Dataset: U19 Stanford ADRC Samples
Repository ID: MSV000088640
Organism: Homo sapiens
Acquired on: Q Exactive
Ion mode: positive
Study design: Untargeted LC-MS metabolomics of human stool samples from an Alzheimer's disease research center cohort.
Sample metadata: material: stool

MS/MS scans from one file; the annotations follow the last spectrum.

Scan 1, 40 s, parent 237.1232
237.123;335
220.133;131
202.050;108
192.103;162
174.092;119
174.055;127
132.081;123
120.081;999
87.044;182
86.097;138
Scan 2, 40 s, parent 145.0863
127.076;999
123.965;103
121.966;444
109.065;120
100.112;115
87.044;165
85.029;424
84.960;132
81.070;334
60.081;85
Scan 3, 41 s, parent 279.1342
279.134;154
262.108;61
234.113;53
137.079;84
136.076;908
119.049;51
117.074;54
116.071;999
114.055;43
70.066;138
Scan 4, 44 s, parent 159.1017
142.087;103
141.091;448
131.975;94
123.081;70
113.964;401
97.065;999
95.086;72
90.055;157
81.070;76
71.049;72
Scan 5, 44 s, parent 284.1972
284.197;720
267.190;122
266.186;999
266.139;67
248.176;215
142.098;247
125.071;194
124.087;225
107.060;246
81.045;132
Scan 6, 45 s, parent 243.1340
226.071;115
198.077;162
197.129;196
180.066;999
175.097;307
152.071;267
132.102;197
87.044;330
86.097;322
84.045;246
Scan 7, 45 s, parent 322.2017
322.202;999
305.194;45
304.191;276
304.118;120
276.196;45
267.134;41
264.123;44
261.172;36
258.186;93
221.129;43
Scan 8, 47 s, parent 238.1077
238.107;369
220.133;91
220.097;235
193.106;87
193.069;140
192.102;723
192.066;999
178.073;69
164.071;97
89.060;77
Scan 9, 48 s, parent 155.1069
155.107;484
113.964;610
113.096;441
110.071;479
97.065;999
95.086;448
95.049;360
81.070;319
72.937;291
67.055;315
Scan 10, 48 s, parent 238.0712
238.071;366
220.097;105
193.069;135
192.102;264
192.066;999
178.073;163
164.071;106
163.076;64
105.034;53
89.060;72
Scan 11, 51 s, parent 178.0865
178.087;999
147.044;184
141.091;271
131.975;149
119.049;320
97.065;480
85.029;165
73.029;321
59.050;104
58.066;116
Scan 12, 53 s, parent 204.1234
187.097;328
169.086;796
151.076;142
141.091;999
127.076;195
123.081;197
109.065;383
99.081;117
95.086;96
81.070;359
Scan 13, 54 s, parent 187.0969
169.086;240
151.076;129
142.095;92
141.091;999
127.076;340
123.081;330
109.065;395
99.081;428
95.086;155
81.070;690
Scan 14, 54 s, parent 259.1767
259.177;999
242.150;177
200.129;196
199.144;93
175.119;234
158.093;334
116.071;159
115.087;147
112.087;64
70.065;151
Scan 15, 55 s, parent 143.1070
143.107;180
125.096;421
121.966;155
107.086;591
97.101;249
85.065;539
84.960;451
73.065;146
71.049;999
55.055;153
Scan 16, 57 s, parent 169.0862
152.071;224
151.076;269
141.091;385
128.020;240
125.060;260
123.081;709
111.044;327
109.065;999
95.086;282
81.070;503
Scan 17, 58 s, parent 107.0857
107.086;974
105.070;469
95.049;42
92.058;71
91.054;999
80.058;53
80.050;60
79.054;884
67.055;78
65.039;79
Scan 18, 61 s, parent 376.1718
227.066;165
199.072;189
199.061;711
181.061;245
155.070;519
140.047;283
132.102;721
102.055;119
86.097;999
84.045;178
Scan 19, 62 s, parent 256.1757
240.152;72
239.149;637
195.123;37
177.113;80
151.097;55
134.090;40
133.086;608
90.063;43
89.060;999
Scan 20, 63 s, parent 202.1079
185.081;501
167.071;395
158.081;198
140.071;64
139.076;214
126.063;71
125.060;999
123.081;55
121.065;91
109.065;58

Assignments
1 (237.1232): Ion formula C12H17N2O3+; adduct and structure open.
Assigned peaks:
  86.097 = C5H12N+ loss of C7H5NO3
  87.044 = C4H7O2+ loss of C8H10N2O
  120.081 = C8H10N+ loss of C4H7NO3
  132.081 = C9H10N+ loss of C3H7NO3
  174.055 = C10H8NO2+ loss of C2H9NO
  174.092 = C11H12NO+ loss of CH5NO2
  192.103 = C11H14NO2+ loss of CH3NO
  237.123 = C12H17N2O3+ (precursor)
2 (145.0863): Likely formula C7H12O3 ([M+H]+, ion C7H13O3+).
Assigned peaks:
  81.070 = C6H9+ loss of CH2O2 + H2O
  85.029 = C4H5O2+ loss of C3H8O
  87.044 = C4H7O2+ loss of C3H6O
  109.065 = C7H9O+ loss of 2 H2O
  127.076 = C7H11O2+ loss of H2O
3 (279.1342): [M+H]+, C14H18N2O4, NC(Cc1ccc(O)cc1)C(=O)N1CCCC1C(=O)O, tyrosyl-proline [level 2] A positional isomer or stereoisomer could give the same spectrum. Belongs to Carboxylic acids and derivatives.
Assigned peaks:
  70.066 = C4H8N+ pyrrolinium (proline/pyrrolidine immonium)
  114.055 = C5H8NO2+ loss of C9H11NO2
  116.071 = C5H10NO2+ loss of C9H9NO2
  119.049 = C8H7O+ loss of C6H12N2O3
  136.076 = C8H10NO+ tyrosine immonium
  234.113 = C13H16NO3+ loss of CH3NO
  262.108 = C14H16NO4+ loss of NH3
  279.134 = C14H19N2O4+ (precursor)
4 (159.1017): Likely formula C8H14O3 ([M+H]+, ion C8H15O3+). (p = 0.93).
Assigned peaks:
  71.049 = C4H7O+ loss of C4H8O2
  81.070 = C6H9+ loss of C2H6O3
  95.086 = C7H11+ loss of CH2O2 + H2O
  97.065 = C6H9O+ loss of C2H6O2
  123.081 = C8H11O+ loss of 2 H2O
  141.091 = C8H13O2+ loss of H2O
5 (284.1972): Likely formula C14H25N3O3 ([M+H]+, ion C14H26N3O3+). (p = 0.97).
Assigned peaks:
  81.045 = C4H5N2+
  107.060 = C6H7N2+ loss of C8H19NO3
  124.087 = C6H10N3+ loss of C8H16O3
  125.071 = C6H9N2O+ loss of C8H17NO2
  142.098 = C6H12N3O+ loss of C8H14O2
  248.176 = C14H22N3O+ loss of 2 H2O
  266.186 = C14H24N3O2+ loss of H2O
  284.197 = C14H26N3O3+ (precursor)
Structure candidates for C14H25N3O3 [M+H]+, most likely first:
  CCCCCC(O)CC(=O)NC(CO)Cc1cnc[nH]1 (in silico), p=0.07
  CCC(O)CCCCC(=O)NC(CO)Cc1cnc[nH]1 (in silico), p=0.03
  O=C(CCCCCCCO)NC(CO)Cc1cnc[nH]1 (in silico), p=0.03
  something else, p=0.87
6 (243.1340): Ion formula C11H19N2O4+; adduct and structure open. (p = 1.00).
Assigned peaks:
  84.045 = C4H6NO+ loss of C7H13NO3
  86.097 = C5H12N+ loss of C6H7NO4
  87.044 = C4H7O2+ loss of C7H12N2O2
  132.102 = C6H14NO2+ loss of C5H5NO2
  152.071 = C8H10NO2+ loss of C3H9NO2
  175.097 = C8H15O4+ loss of C3H4N2
  180.066 = C9H10NO3+ loss of C2H9NO
  197.129 = C10H17N2O2+ loss of CH2O2
  198.077 = C9H12NO4+ loss of C2H7N
7 (322.2017): Ion formula C18H28NO4+; adduct and structure open.
Assigned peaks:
  258.186 = C17H24NO+ loss of CH2O2 + H2O
  261.172 = C16H23NO2+•
  264.123 = C14H18NO4+ loss of C4H10
  276.196 = C17H26NO2+ loss of CH2O2
  304.191 = C18H26NO3+ loss of H2O
  322.202 = C18H28NO4+ (precursor)
8 (238.1077): Likely formula C12H15NO4 ([M+H]+, ion C12H16NO4+).
Assigned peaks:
  89.060 = C4H9O2+ loss of C8H7NO2
  164.071 = C9H10NO2+ loss of C3H6O2
  192.066 = C10H10NO3+ loss of C2H6O
  192.102 = C11H14NO2+ loss of CH2O2
  220.097 = C12H14NO3+ loss of H2O
  238.107 = C12H16NO4+ (precursor)
9 (155.1069): Likely formula C9H14O2 ([M+H]+, ion C9H15O2+).
Assigned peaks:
  67.055 = C5H7+ loss of C4H8O2
  81.070 = C6H9+ loss of C3H6O2
  95.049 = C6H7O+ loss of C3H8O
  95.086 = C7H11+ loss of C2H4O2
  97.065 = C6H9O+ loss of C3H6O
  113.096 = C7H13O+ loss of C2H2O
  155.107 = C9H15O2+ (precursor)
Structure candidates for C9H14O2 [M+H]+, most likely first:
  4-methyloct-3-ene-2,7-dione, CC(=O)C=C(C)CCC(C)=O, p=0.06
  3-methyloct-3-ene-2,7-dione, CC(=O)CCC=C(C)C(C)=O, p=0.06
  something else, p=0.88
10 (238.0712): Likely formula C11H11NO5 ([M+H]+, ion C11H12NO5+). (p = 0.93).
Assigned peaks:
  105.034 = C7H5O+ loss of C4H7NO4
  163.076 = C10H11O2+ loss of CHNO3
  164.071 = C9H10NO2+ loss of C2H2O3
  192.066 = C10H10NO3+ loss of CH2O2
  238.071 = C11H12NO5+ (precursor)
11 (178.0865): Level 4: C10H12NO2+.
Assigned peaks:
  58.066 = C3H8N+ loss of C7H4O2
  59.050 = C3H7O+ loss of C7H5NO
  73.029 = C3H5O2+ loss of C7H7N
  85.029 = C4H5O2+ loss of C6H7N
  97.065 = C6H9O+ loss of C4H3NO
  119.049 = C8H7O+ loss of C2H5NO
  147.044 = C9H7O2+ loss of CH5N
  178.087 = C10H12NO2+ (precursor)
12 (204.1234): Likely formula C9H14O4 ([M+NH4]+, ion C9H18NO4+). (p = 0.93).
Assigned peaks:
  81.070 = C6H9+ loss of C3H9NO4
  95.086 = C7H11+ loss of C2H7NO4
  99.081 = C6H11O+ loss of C3H7NO3
  109.065 = C7H9O+ loss of C2H9NO3
  123.081 = C8H11O+ loss of CH7NO3
  127.076 = C7H11O2+ loss of C2H7NO2
  141.091 = C8H13O2+ loss of CH5NO2
  151.076 = C9H11O2+ loss of 2 H2O + NH3
  169.086 = C9H13O3+ loss of H2O + NH3
  187.097 = C9H15O4+ loss of NH3
13 (187.0969): Ion formula C9H15O4+; adduct and structure open.
Assigned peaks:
  81.070 = C6H9+ loss of C3H6O4
  95.086 = C7H11+ loss of C2H4O4
  99.081 = C6H11O+ loss of C3H4O3
  109.065 = C7H9O+ loss of C2H6O3
  123.081 = C8H11O+ loss of CH2O2 + H2O
  127.076 = C7H11O2+ loss of C2H4O2
  141.091 = C8H13O2+ loss of CH2O2
  151.076 = C9H11O2+ loss of 2 H2O
  169.086 = C9H13O3+ loss of H2O
14 (259.1767): [M+H]+ of Arg-C5:0 (C11H22N4O3); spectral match. N=C(N)NCCCC(NC(=O)CCCC)C(=O)O.
Assigned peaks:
  70.065 = C4H8N+ loss of C7H15N3O3
  112.087 = C5H10N3+ loss of C6H13NO3
  115.087 = C5H11N2O+ loss of C6H12N2O2
  116.071 = C5H10NO2+ loss of C6H13N3O
  158.093 = C6H12N3O2+ loss of C5H11NO
  175.119 = C6H15N4O2+ loss of C5H8O
  199.144 = C10H19N2O2+ loss of CH4N2O
  200.129 = C10H18NO3+ loss of CH5N3
  242.150 = C11H20N3O3+ loss of NH3
  259.177 = C11H23N4O3+ (precursor)
15 (143.1070): Ion formula C8H15O2+; adduct and structure open. (p = 1.00).
Assigned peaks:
  55.055 = C4H7+ loss of C4H8O2
  71.049 = C4H7O+ loss of C4H8O
  73.065 = C4H9O+ loss of C4H6O
  85.065 = C5H9O+ loss of C3H6O
  97.101 = C7H13+ loss of CH2O2
  107.086 = C8H11+ loss of 2 H2O
  125.096 = C8H13O+ loss of H2O
  143.107 = C8H15O2+ (precursor)
16 (169.0862): Ion formula C9H13O3+; adduct and structure open. (p = 1.00).
Assigned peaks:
  81.070 = C6H9+ loss of C3H4O3
  95.086 = C7H11+ loss of C2H2O3
  109.065 = C7H9O+ loss of C2H4O2
  111.044 = C6H7O2+ loss of C3H6O
  123.081 = C8H11O+ loss of CH2O2
  125.060 = C7H9O2+ loss of C2H4O
  141.091 = C8H13O2+ loss of CO
  151.076 = C9H11O2+ loss of H2O
17 (107.0857): Ion formula C8H11+; adduct and structure open.
Assigned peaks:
  65.039 = C5H5+ loss of C3H6
  67.055 = C5H7+ loss of C3H4
  79.054 = C6H7+ loss of C2H4
  91.054 = C7H7+ loss of CH4
  107.086 = C8H11+ (precursor)
18 (376.1718): Likely formula C15H25N3O8 ([M+H]+, ion C15H26N3O8+). Class: Polypeptides.
Assigned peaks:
  84.045 = C4H6NO+
  86.097 = C5H12N+
  102.055 = C4H8NO2+
  132.102 = C6H14NO2+
  140.047 = C7H8O3+•
  155.070 = C8H11O3+
  181.061 = C8H9N2O3+ loss of C7H17NO5
  199.061 = C9H11O5+ loss of C6H15N3O3
  199.072 = C8H11N2O4+ loss of C7H15NO4
  227.066 = C9H11N2O5+ loss of C6H15NO3
19 (256.1757): [M+NH4]+ of C10H22O6: pentaethylene glycol, OCCOCCOCCOCCOCCO. Class: Organooxygen compounds. (p = 0.91).
Assigned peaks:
  89.060 = C4H9O2+ loss of C6H17NO4
  133.086 = C6H13O3+ loss of C4H13NO3
  151.097 = C6H15O4+ loss of C4H11NO2
  177.113 = C8H17O4+ loss of C2H9NO2
  239.149 = C10H23O6+ loss of NH3
Structure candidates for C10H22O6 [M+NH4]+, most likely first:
  pentaethylene glycol, OCCOCCOCCOCCOCCO, p=0.91
  something else, p=0.09
20 (202.1079): Ion formula C9H16NO4+; adduct and structure open.
Assigned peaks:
  109.065 = C7H9O+ loss of C2H7NO3
  121.065 = C8H9O+ loss of CH7NO3
  123.081 = C8H11O+ loss of CH5NO3
  125.060 = C7H9O2+ loss of C2H7NO2
  139.076 = C8H11O2+ loss of CH5NO2
  158.081 = C7H12NO3+ loss of C2H4O
  167.071 = C9H11O3+ loss of H2O + NH3
  185.081 = C9H13O4+ loss of NH3
